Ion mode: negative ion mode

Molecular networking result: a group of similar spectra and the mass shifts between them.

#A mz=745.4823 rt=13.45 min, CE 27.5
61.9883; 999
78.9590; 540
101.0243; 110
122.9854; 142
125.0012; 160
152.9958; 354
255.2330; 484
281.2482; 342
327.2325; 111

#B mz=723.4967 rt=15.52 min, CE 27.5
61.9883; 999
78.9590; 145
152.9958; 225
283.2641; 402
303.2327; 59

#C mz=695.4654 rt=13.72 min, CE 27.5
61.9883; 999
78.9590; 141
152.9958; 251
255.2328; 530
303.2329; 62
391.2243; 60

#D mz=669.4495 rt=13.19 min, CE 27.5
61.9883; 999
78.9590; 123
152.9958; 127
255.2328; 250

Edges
D to C: +26.0159, +C2H2
D to A: +76.0328, +C6H4
C to B: +28.0313, +C2H4

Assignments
D: [M-H]- of PA 34:3, C37H67O8P (rule-based lipid annotation). Only the total of carbons and double bonds is known.
C: [M-H]- of PA 16:0_20:4, C39H69O8P (rule-based lipid annotation).
A: Main product ions: 281.2482 C18H33O2-, 122.9854 C2H4O4P-, 78.9590 O3P-. [M-H]- of PA 18:1_22:6, C43H71O8P (rule-based lipid annotation). Double-bond positions are not determined.
B: Lipid: PA 18:0_20:4 (C41H73O8P, [M-H]-).
